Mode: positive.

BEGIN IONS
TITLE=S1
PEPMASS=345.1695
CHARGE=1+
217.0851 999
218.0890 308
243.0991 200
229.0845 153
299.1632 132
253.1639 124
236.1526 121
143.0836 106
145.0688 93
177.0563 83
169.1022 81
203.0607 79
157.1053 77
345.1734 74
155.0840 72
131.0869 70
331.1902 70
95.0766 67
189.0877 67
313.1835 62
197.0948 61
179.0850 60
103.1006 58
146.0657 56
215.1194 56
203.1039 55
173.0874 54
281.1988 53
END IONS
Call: Fragment formulas: 299.1632 C19H23O3+, 217.0851 C13H13O3+. The ion is C20H25O5+. Confidence 0.98. tR 4.5 min.

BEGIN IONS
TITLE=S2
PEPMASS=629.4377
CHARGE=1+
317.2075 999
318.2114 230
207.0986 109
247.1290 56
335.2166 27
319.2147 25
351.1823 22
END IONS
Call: The ion is C36H62NaO7+. Another ion of the same compound would help confirm this. Confidence 0.90. tR 6.2 min.

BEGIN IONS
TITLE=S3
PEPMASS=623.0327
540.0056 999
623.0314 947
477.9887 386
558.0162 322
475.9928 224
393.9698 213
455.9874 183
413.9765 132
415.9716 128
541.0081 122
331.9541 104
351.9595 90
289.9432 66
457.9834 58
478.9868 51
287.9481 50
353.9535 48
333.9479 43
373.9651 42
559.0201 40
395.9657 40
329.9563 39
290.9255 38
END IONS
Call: Unknown. tR 4.9 min.

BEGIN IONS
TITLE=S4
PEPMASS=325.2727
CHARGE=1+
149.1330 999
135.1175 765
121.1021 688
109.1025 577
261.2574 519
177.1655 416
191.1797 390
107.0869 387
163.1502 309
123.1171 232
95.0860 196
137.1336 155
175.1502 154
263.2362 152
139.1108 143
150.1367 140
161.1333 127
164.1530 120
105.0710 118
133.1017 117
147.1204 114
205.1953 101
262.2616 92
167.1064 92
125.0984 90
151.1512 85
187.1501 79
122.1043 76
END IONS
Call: Assigned ions: 261.2574 C19H33+, 149.1330 C11H17+, 135.1175 C10H15+, 121.1021 C9H13+. Likely formula C20H36O3 ([M+H]+, ion C20H37O3+). Confidence 0.92. tR 6.0 min.

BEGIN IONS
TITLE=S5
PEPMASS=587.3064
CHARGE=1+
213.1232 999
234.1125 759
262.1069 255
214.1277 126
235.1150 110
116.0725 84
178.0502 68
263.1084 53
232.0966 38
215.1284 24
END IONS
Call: The ion is C30H43N4O8+. Another ion of the same compound would help confirm this. Confidence 0.95. tR 4.0 min.

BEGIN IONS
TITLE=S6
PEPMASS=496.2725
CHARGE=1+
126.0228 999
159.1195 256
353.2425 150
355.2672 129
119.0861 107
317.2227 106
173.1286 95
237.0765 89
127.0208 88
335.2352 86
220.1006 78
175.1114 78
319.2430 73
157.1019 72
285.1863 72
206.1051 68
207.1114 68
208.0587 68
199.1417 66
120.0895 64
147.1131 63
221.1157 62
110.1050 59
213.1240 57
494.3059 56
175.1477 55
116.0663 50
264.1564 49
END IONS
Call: Fragment formulas: 355.2672 C21H39O2S+, 159.1195 C9H19S+, 126.0228 C2H8NO3S+. The ion is C26H42NO6S+. Class: Steroids and steroid derivatives. Confidence 0.99. tR 4.2 min.
Structure candidates for C26H43NO7S [M+H-H2O]+, most likely first: 7-oxo-taurodeoxycholate, CC(CCC(=O)NCCS(=O)(=O)O)C1CCC2C3C(=O)CC4CC(O)CCC4(C)C3CC(O)C12C (0.20); something else (0.80)

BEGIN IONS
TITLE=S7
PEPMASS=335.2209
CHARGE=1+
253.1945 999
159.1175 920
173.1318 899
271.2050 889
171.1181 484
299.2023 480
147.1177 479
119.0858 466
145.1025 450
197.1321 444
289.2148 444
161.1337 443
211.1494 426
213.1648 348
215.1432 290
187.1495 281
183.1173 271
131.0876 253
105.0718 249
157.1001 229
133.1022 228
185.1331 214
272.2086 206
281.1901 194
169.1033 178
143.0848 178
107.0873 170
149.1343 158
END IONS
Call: Fragments: 253.1945 C19H25+, 173.1318 C13H17+, 159.1175 C12H15+. Likely formula C20H30O4 ([M+H]+, ion C20H31O4+). Confidence 0.87. tR 4.5 min.

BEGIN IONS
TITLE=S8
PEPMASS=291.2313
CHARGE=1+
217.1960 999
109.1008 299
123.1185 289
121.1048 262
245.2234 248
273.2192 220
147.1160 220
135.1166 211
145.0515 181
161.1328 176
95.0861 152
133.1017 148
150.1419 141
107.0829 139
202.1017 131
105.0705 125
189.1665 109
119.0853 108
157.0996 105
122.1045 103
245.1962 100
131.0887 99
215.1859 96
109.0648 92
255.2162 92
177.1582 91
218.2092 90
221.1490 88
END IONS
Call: Assigned ions: 217.1960 C16H25+, 161.1328 C12H17+, 135.1166 C10H15+, 109.1008 C8H13+. The ion is C19H31O2+. Confidence 1.00. tR 5.6 min.
Structure candidates for C19H30O2 [M+H]+, most likely first: 4-Androstenediol, CC12CCC(O)C=C1CCC1C2CCC2(C)C(O)CCC12 (0.35); androst-5-en-3beta,17beta-diol, CC12CCC(O)CC1=CCC1C2CCC2(C)C(O)CCC12 (0.21); Cetadiol, CC12CCC3C(CC=C4CC(O)CCC43C)C1CC(O)C2 (0.08); something else (0.36)

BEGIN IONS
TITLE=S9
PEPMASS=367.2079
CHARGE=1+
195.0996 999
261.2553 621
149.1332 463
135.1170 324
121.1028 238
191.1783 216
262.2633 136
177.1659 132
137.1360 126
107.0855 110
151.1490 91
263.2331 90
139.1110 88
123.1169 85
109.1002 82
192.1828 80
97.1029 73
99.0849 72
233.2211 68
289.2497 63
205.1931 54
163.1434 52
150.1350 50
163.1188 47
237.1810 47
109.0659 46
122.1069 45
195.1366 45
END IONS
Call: Peaks explained: 195.0996 C9H16NaO3+, 149.1332 C11H17+. The ion is C18H32NaO6+. Confidence 0.97. tR 6.0 min.

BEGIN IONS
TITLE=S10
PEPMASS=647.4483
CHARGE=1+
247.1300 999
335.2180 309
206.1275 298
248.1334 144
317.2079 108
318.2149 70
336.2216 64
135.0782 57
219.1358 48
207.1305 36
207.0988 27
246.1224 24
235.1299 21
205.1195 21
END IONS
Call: Assigned ions: 335.2180 C18H32NaO4+, 317.2079 C18H30NaO3+, 247.1300 C13H20NaO3+, 135.0782 C7H12NaO+. The ion is C36H64NaO8+. Confidence 0.93. tR 6.1 min.

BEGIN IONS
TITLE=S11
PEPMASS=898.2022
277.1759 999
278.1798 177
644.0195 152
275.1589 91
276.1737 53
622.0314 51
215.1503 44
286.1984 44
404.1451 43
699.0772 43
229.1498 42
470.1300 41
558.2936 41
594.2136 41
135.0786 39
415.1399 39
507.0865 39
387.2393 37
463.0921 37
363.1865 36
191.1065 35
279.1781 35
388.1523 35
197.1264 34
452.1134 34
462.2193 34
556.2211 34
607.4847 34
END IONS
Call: Not annotated. tR 3.7 min.

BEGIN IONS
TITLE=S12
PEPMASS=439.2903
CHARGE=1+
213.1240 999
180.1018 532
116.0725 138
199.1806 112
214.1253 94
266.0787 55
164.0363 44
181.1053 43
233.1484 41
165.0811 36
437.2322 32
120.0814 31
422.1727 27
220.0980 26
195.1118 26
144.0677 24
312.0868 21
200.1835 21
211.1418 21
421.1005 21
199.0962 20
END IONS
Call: Assigned ions: 213.1240 C10H17N2O3+, 199.1806 C11H23N2O+, 180.1018 C10H14NO2+. Likely formula C22H38N4O5 ([M+H]+, ion C22H39N4O5+). Class: Polypeptides. Confidence 0.90. tR 2.8 min.
Structure candidates for C22H38N4O5 [M+H]+, most likely first: CCC(C)C(N)C(=O)NC(CC(C)C)C(=O)N1CCCC1C(=O)N1CCCC1C(=O)O (0.15); CCC(C)C(NC(=O)C(N)CC(C)C)C(=O)N1CCCC1C(=O)N1CCCC1C(=O)O (in silico) (0.06); CC(C)CC(N)C(=O)NC(CC(C)C)C(=O)N1CCCC1C(=O)N1CCCC1C(=O)O (in silico) (0.05); CCC(C)C(N)C(=O)NC(C(=O)N1CCCC1C(=O)N1CCCC1C(=O)O)C(C)CC (in silico) (0.04); something else (0.70)

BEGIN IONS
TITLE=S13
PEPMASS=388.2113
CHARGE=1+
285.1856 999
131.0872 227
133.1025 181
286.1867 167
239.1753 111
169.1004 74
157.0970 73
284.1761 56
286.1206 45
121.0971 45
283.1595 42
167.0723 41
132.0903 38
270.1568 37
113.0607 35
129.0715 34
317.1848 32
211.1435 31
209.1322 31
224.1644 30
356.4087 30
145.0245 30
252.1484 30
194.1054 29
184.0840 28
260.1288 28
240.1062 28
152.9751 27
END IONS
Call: The ion is C22H30NO5+. Confidence 0.95. tR 4.6 min.

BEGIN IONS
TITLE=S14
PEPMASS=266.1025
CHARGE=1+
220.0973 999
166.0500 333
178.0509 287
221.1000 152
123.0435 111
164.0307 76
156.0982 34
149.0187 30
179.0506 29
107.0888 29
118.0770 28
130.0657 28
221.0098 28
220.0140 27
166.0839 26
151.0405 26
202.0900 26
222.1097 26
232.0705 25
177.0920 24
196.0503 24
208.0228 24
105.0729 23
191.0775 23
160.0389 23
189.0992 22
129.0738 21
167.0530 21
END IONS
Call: Assigned ions: 220.0973 C12H14NO3+, 178.0509 C9H8NO3+, 166.0500 C8H8NO3+. Likely formula C13H15NO5 ([M+H]+, ion C13H16NO5+). Class: Carboxylic acids and derivatives. Confidence 0.97. tR 3.1 min.
Structure candidates for C13H15NO5 [M+H]+, most likely first: CC(C)C(C(=O)O)N1Cc2c(O)cc(O)cc2C1=O (in silico) (0.13); Meyeroguilline A, O=C(O)CCCCN1Cc2c(O)cc(O)cc2C1=O (0.05); CCCC(C(=O)O)N1Cc2c(O)cc(O)cc2C1=O (in silico) (0.04); something else (0.78)

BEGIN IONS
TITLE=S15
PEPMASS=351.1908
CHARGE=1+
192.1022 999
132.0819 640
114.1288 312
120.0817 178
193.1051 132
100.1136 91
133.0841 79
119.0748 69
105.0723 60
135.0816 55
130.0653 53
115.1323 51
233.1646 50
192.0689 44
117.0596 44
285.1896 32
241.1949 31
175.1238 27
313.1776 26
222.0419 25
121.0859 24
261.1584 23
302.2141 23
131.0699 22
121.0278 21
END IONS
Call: Fragment formulas: 192.1022 C11H14NO2+, 135.0816 C9H11O+, 132.0819 C9H10N+, 130.0653 C9H8N+, 120.0817 C8H10N+, 114.1288 C7H16N+. Likely formula C18H26N2O5 ([M+H]+, ion C18H27N2O5+). Class: Carboxylic acids and derivatives. Confidence 0.90. tR 3.5 min.
Structure candidates for C18H26N2O5 [M+H]+, most likely first: CC(C)CC(NC(=O)C(Cc1ccccc1)NCCC(=O)O)C(=O)O (0.37); something else (0.63)

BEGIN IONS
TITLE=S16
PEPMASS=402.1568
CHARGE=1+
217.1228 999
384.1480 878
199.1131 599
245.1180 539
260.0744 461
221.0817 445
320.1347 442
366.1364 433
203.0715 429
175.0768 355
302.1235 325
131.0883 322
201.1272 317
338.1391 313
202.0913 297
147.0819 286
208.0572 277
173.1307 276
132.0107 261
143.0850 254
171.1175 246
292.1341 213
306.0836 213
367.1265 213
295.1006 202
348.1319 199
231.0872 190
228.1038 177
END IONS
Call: Main product ions: 384.1480 C18H26NO6S+, 366.1364 C18H24NO5S+, 245.1180 C15H17O3+, 221.0817 C12H13O4+, 217.1228 C14H17O2+, 199.1131 C14H15O+. Likely formula C18H27NO7S ([M+H]+, ion C18H28NO7S+). Confidence 0.90. tR 3.0 min.

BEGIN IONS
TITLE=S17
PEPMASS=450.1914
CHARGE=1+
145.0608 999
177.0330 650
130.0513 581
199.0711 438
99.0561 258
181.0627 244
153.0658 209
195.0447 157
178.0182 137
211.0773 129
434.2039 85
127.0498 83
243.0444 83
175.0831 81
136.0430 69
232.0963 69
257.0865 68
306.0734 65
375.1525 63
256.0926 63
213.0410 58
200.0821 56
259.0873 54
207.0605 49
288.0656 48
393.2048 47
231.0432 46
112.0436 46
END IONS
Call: Assigned ions: 199.0711 C8H11N2O4+, 145.0608 C5H9N2O3+, 99.0561 C4H7N2O+. Likely formula C18H31N3O8S ([M+H]+, ion C18H32N3O8S+). Class: Carboxylic acids and derivatives. Confidence 0.96. tR 2.9 min.

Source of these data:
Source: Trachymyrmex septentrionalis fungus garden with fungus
Mass spectrometer: maXis
Study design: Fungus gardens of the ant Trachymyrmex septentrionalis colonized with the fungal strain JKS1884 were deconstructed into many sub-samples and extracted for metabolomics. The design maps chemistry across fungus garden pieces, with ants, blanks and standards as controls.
Strain: JKS1884
Extract: dichloromethane-methanol 2:1
Material: fungus garden
Method: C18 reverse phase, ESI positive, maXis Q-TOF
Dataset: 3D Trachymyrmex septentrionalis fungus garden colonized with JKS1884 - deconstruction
